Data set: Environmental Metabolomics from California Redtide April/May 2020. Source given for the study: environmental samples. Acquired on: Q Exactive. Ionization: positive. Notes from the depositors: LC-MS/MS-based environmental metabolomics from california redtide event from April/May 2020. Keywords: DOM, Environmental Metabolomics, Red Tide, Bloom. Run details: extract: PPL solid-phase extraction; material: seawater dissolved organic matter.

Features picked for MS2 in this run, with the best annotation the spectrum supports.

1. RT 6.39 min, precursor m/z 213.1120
135.0805/1.000
155.0702/0.847 [C8H11O3+]
181.0859/0.801 [C10H13O3+]
153.0910/0.719 [C9H13O2+]
163.0753/0.661 [C10H11O2+]
111.0807/0.645 [C7H11O+]
107.0859/0.592 [C8H11+]
93.0704/0.509 [C7H9+]
75.0447/0.461 [C3H7O2+]
109.0651/0.453 [C7H9O+]
137.0961/0.397 [C9H13O+]
199.0965/0.351 [C10H15O4+]
123.0806/0.305
83.0497/0.272 [C5H7O+]
127.0755/0.272 [C7H11O2+]
125.0963/0.260 [C8H13O+]
139.0753/0.249 [C8H11O2+]
109.1015/0.226 [C8H13+]
135.1168/0.222 [C10H15+]
121.1014/0.218
95.0496/0.210 [C6H7O+]
121.0650/0.205 [C8H9O+]
195.1015/0.202 [C11H15O3+]
95.0860/0.191 [C7H11+]
97.0652/0.186 [C6H9O+]
137.0598/0.147 [C8H9O2+]
81.0705/0.144 [C6H9+]
91.0547/0.128 [C7H7+]
195.1379/0.126
79.0548/0.124 [C6H7+]
181.1211/0.123
171.1021/0.123 [C9H15O3+]
213.1116/0.120 [precursor]
99.0444/0.115 [C5H7O2+]
177.0910/0.112 [C11H13O2+]
149.0960/0.112
Assignment: Composition C11H17O4+; not identified further. Confidence 1.00.

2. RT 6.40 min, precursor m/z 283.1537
223.1324/1.000 [C13H19O3+]
181.0860/0.967 [C10H13O3+]
265.1433/0.892 [C15H21O4+]
107.0859/0.697 [C8H11+]
205.1223/0.692 [C13H17O2+]
113.0600/0.584 [C6H9O2+]
283.1527/0.548 [precursor]
225.1119/0.488 [C12H17O4+]
123.0807/0.432
163.1117/0.418 [C11H15O+]
247.1325/0.408 [C15H19O3+]
137.0962/0.393 [C9H13O+]
181.1217/0.384 [C11H17O2+]
233.1172/0.380 [C14H17O3+]
121.1014/0.376
207.1014/0.376 [C12H15O3+]
159.1168/0.375 [C12H15+]
111.0808/0.341 [C7H11O+]
145.1012/0.336
125.0963/0.332 [C8H13O+]
95.0860/0.325 [C7H11+]
219.1380/0.325 [C14H19O2+]
119.0857/0.320 [C9H11+]
109.0651/0.301 [C7H9O+]
187.1119/0.301 [C13H15O+]
165.0910/0.286 [C10H13O2+]
147.0805/0.283 [C10H11O+]
93.0704/0.281 [C7H9+]
149.0961/0.273
95.0496/0.268 [C6H7O+]
177.1273/0.259 [C12H17O+]
191.1066/0.258 [C12H15O2+]
251.1277/0.257 [C14H19O4+]
111.0443/0.255 [C6H7O2+]
81.0705/0.254 [C6H9+]
135.1168/0.247 [C10H15+]
Assignment: Composition C15H23O5+; not identified further. Confidence 1.00.

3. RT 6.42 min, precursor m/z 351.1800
351.1793/1.000 [precursor]
333.1700/0.451 [C19H25O5+]
109.0651/0.428 [C7H9O+]
107.0859/0.316 [C8H11+]
95.0496/0.299 [C6H7O+]
315.1591/0.297 [C19H23O4+]
109.1015/0.296 [C8H13+]
119.0858/0.293 [C9H11+]
287.1644/0.291 [C18H23O3+]
153.0547/0.291 [C8H9O3+]
93.0704/0.274 [C7H9+]
81.0705/0.263 [C6H9+]
273.1488/0.261 [C17H21O3+]
207.1013/0.259 [C12H15O3+]
135.0805/0.252
147.0805/0.242 [C10H11O+]
133.1013/0.240
149.0961/0.235
123.0807/0.234
145.1012/0.232
95.0860/0.232 [C7H11+]
213.1274/0.221 [C15H17O+]
161.0960/0.221 [C11H13O+]
131.0856/0.218
189.0910/0.211 [C12H13O2+]
151.0753/0.210 [C9H11O2+]
173.0961/0.209 [C12H13O+]
259.1324/0.209 [C16H19O3+]
105.0703/0.209 [C8H9+]
305.1385/0.208 [C17H21O5+]
157.1011/0.207 [C12H13+]
121.0650/0.206 [C8H9O+]
125.0598/0.199 [C7H9O2+]
245.1174/0.199 [C15H17O3+]
175.1117/0.199 [C12H15O+]
305.1750/0.195 [C18H25O4+]
Assignment: C19H27O6+; most likely C19H26O6 as [M+H]+. No structure assigned. Confidence 0.74.

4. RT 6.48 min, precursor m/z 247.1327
109.0287/1.000 [C6H5O2+]
247.1320/0.508 [precursor]
230.0429/0.239
191.0702/0.171 [C11H11O3+]
232.0221/0.102
215.0194/0.094
163.0753/0.066 [C10H11O2+]
198.1206/0.060
187.1117/0.059 [C13H15O+]
147.0804/0.053 [C10H11O+]
229.1208/0.052
119.0858/0.051 [C9H11+]
201.1273/0.050 [C14H17O+]
165.0909/0.048 [C10H13O2+]
110.1048/0.046
109.1014/0.041 [C8H13+]
137.0961/0.040 [C9H13O+]
159.1168/0.037
83.0497/0.035
180.1101/0.035
145.1012/0.035
215.1089/0.034
105.0703/0.032
173.0960/0.031
128.1153/0.029
173.1322/0.029
187.0750/0.029
131.0856/0.028
95.0859/0.028
107.0860/0.028
184.0553/0.025
159.0803/0.024
212.1363/0.024
93.0704/0.023
97.0652/0.023
91.0546/0.022
Assignment: Composition C15H19O3+; not identified further. Confidence 0.98.

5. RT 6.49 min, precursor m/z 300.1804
283.1538/1.000 [C15H23O5+]
265.1433/0.449 [C15H21O4+]
223.1328/0.380 [C13H19O3+]
225.1120/0.253 [C12H17O4+]
181.0859/0.191 [C10H13O3+]
155.1066/0.156 [C9H15O2+]
99.0445/0.132 [C5H7O2+]
181.1220/0.105 [C11H17O2+]
247.1329/0.104 [C15H19O3+]
205.1223/0.101 [C13H17O2+]
207.1015/0.099 [C12H15O3+]
107.0859/0.097 [C8H11+]
113.0600/0.092 [C6H9O2+]
123.0806/0.069
125.0963/0.065 [C8H13O+]
153.0910/0.060 [C9H13O2+]
111.0808/0.057 [C7H11O+]
163.1117/0.057 [C11H15O+]
219.1379/0.055 [C14H19O2+]
165.0911/0.048 [C10H13O2+]
177.1273/0.048 [C12H17O+]
113.0964/0.041 [C7H13O+]
179.1066/0.041 [C11H15O2+]
95.0860/0.041 [C7H11+]
121.1014/0.039
97.0653/0.038
137.0962/0.038
129.0547/0.037
159.1169/0.036
187.1117/0.036
119.0858/0.036
195.1378/0.035
135.1169/0.033
233.1174/0.032
111.0444/0.032
237.1483/0.032
Assignment: C15H26NO5+; most likely C15H22O5 as [M+NH4]+. No structure assigned. Confidence 0.99.
